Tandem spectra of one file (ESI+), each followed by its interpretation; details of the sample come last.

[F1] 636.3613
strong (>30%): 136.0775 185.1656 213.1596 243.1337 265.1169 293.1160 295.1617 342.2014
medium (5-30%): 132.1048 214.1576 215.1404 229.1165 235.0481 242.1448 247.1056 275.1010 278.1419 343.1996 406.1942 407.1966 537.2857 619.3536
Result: C31H50N5O9+; most likely C31H49N5O9 as [M+H]+. No structure assigned. RT = 267 s.
Peak formulas, by exact mass: 537.2857: C27H41N2O9+ (C4H9N3 lost) | 407.1966: C19H27N4O6+ | 295.1617: C10H23N4O6+ | 247.1056: C8H15N4O5+ | 242.1448: C6H20N5O5+ | 229.1165: C5H17N4O6+ | 215.1404: C10H19N2O3+ | 213.1596: C11H21N2O2+ | 185.1656: C10H21N2O+ | 136.0775: C8H10NO+

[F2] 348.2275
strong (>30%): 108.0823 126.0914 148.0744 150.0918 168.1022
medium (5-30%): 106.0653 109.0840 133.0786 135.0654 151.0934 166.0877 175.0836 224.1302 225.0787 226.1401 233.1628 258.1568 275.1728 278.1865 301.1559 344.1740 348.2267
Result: No annotation. RT = 299 s

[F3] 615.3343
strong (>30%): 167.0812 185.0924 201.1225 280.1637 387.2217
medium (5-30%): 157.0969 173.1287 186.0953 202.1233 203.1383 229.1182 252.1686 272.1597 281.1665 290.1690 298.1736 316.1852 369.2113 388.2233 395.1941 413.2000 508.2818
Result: C27H47N6O10+; most likely C27H46N6O10 as [M+H]+. No structure assigned. RT = 241 s.
Peak formulas, by exact mass: 508.2818: C24H38N5O7+ (C3H9NO3 lost) | 298.1736: C9H24N5O6+ | 252.1686: C8H22N5O4+ | 185.0924: C8H13N2O3+ | 173.1287: C8H17N2O2+ | 167.0812: C8H11N2O2+ | 157.0969: C7H13N2O2+

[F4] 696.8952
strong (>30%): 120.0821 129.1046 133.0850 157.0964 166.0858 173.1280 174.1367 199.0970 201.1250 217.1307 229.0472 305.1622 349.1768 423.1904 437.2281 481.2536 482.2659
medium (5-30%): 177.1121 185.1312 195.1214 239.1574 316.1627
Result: No confident match or formula. RT = 303 s

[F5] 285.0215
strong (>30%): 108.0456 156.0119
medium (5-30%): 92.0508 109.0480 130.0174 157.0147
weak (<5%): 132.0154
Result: [M+H]+ of C10H9ClN4O2S: Sulfachloropyridazine, Nc1ccc(S(=O)(=O)Nc2ccc(Cl)nn2)cc1. RT = 220 s.
Candidates for C10H9ClN4O2S [M+H]+, with the chance of each: Sulfachloropyridazine, Nc1ccc(S(=O)(=O)Nc2ccc(Cl)nn2)cc1 (0.90) | Sulfaclozine, Nc1ccc(S(=O)(=O)Nc2cncc(Cl)n2)cc1 (0.04) | not listed (0.06)
Peak formulas, by exact mass: 156.0119: C6H6NO2S+ from *S(=O)(=O)c1ccc(N)cc1 | 130.0174: C4H5ClN3+ from *Nc1ccc(Cl)nn1 | 108.0456: C6H6NO+ (C4H4ClN3OS lost) | 92.0508: C6H6N+ from *c1ccc(N)cc1

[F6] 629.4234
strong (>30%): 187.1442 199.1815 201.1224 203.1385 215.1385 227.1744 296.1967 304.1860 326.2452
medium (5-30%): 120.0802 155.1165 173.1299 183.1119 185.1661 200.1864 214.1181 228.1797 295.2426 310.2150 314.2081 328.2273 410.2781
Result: C30H57N6O8+; most likely C30H56N6O8 as [M+H]+. No structure assigned. RT = 281 s.
Peak formulas, by exact mass: 326.2452: C17H32N3O3+ | 304.1860: C13H26N3O5+ | 227.1744: C12H23N2O2+ | 200.1864: C9H22N5+ | 199.1815: C11H23N2O+ | 187.1442: C9H19N2O2+ | 185.1661: C10H21N2O+ | 173.1299: C8H17N2O2+ | 120.0802: C8H10N+

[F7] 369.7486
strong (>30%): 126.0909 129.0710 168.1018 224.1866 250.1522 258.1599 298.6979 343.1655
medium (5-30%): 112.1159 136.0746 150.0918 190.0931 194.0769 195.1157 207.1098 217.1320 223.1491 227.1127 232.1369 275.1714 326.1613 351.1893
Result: Unassigned. RT = 276 s

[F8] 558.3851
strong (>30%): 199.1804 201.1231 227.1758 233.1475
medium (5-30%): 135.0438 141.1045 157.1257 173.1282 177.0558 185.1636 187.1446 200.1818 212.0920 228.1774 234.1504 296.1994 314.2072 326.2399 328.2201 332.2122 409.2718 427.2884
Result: C27H52N5O7+; most likely C27H51N5O7 as [M+H]+. No structure assigned. RT = 294 s.
Peak formulas, by exact mass: 427.2884: C21H39N4O5+ (C6H13NO2 lost) | 332.2122: C16H30NO6+ | 328.2201: C11H30N5O6+ | 326.2399: C12H32N5O5+ | 227.1758: C12H23N2O2+ | 201.1231: C9H17N2O3+ | 199.1804: C11H23N2O+ | 187.1446: C9H19N2O2+ | 177.0558: C10H9O3+ | 173.1282: C8H17N2O2+ | 141.1045: C7H13N2O+ | 135.0438: C8H7O2+

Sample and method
Organism or sample type: Homo sapiens
MS platform: maXis
Study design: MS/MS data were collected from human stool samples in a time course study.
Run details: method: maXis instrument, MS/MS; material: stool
Title: Human Stool Study from Human Stool
